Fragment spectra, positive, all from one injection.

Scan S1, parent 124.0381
vs (over 50%): 124.039 [C6H6NO2+ (precursor)] | w (up to 5%): 78.034 [C5H4N+ (loss of CH2O2)] 80.049 [C5H6N+ (loss of CO2)] 83.062 106.028 [C6H4NO+ (loss of H2O)] 122.023
Identity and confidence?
Ion C6H6NO2+, likely [M+H]+ of C6H5NO2; structure open. Retention time: 329 s.
Candidates for C6H5NO2 [M+H]+, with the chance of each: nicotinic acid, O=C(O)c1cccnc1 49%; Isonicotinic acid, O=C(O)c1ccncc1 5%; 2-hydroxy-4-iminocyclohexa-2,5-dien-1-one, N=C1C=CC(=O)C(O)=C1 5%; other 41%

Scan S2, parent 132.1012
vs (over 50%): 86.096 [C5H12N+ (loss of CH2O2)] 132.101 [C6H14NO2+ (precursor)] | m (5 to 20%): 90.902 111.018 112.014 113.959 116.063 119.999 129.030
Best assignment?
Ion C6H14NO2+, likely [M+H]+ of C6H13NO2; structure open. Retention time: 369 s.
Candidates for C6H13NO2 [M+H]+, with the chance of each: Isoleucine, CCC(C)C(N)C(=O)O 18%; Leucine, CC(C)CC(N)C(=O)O 4%; other 78%

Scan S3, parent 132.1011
vs (over 50%): 86.095 [C5H12N+ (loss of CH2O2)] 132.101 [C6H14NO2+ (precursor)] | s (20 to 50%): 112.027 | m (5 to 20%): 84.015 98.007 114.088 120.012 121.014 129.022 | w (up to 5%): 92.952 100.944 119.029
Identity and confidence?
Ion C6H14NO2+, likely [M+H]+ of C6H13NO2; structure open. Retention time: 402 s.
Candidates for C6H13NO2 [M+H]+, with the chance of each: Leucine, CC(C)CC(N)C(=O)O 18%; Isoleucine, CCC(C)C(N)C(=O)O 4%; other 78%

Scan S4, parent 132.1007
vs (over 50%): 86.096 [C5H12N+ (loss of CH2O2)] 132.100 [C6H14NO2+ (precursor)] | s (20 to 50%): 111.019 | m (5 to 20%): 88.004 97.008 98.006 100.007 102.929 115.966 125.960 | w (up to 5%): 121.965
Annotation?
Ion C6H14NO2+, likely [M+H]+ of C6H13NO2; structure open. Retention time: 633 s.
Candidates for C6H13NO2 [M+H]+, with the chance of each: Leucine, CC(C)CC(N)C(=O)O 50%; Isoleucine, CCC(C)C(N)C(=O)O 7%; other 43%

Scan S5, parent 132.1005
vs (over 50%): 86.096 [C5H12N+ (loss of CH2O2)] 132.101 [C6H14NO2+ (precursor)] | m (5 to 20%): 79.997 106.020 111.018 120.025 | w (up to 5%): 87.098 89.001 92.006 101.006 109.017 110.017 113.962 115.948 122.010
Which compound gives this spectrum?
Ion C6H14NO2+, likely [M+H]+ of C6H13NO2; structure open. Likely class: Carboxylic acids and derivatives. Retention time: 634 s.
Candidates for C6H13NO2 [M+H]+, with the chance of each: Leucine, CC(C)CC(N)C(=O)O 49%; Isoleucine, CCC(C)C(N)C(=O)O 7%; other 44%

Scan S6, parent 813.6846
vs (over 50%): 184.072 [C5H15NO4P+] | s (20 to 50%): 813.686 [C47H94N2O6P+ (precursor)] | m (5 to 20%): 124.998 | w (up to 5%): 136.119 185.052 185.077 752.660 809.651 810.605 811.602
Annotation?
Level 3: SM 42:2;O2 | C47H93N2O6P | [M+H]+. Retention time: 654 s.

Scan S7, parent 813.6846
vs (over 50%): 184.072 [C5H15NO4P+] | m (5 to 20%): 185.074 810.601 811.604 813.686 [C47H94N2O6P+ (precursor)] | w (up to 5%): 86.099 124.997 519.799
Which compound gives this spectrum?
Fragments are those of a sphingomyelin. Mass fits SM 42:2;O2, C47H93N2O6P, as [M+H]+. Retention time: 672 s.

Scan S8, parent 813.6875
vs (over 50%): 184.072 [C5H15NO4P+] | m (5 to 20%): 811.597 | w (up to 5%): 86.096 93.068 104.110 125.001 153.952 185.074 185.119 186.075 204.090 207.998 282.272 312.080 326.299 417.834 564.551 629.538 [C36H74N2O4P+] 783.484 793.659 810.600
What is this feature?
Fragments are those of a sphingomyelin. Mass fits SM 42:2;O2, C47H93N2O6P, as [M+H]+. Only the total of carbons and double bonds is known. Retention time: 675 s.

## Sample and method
Acquired on: maXis
Method: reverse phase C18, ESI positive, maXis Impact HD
Run type: blank
Data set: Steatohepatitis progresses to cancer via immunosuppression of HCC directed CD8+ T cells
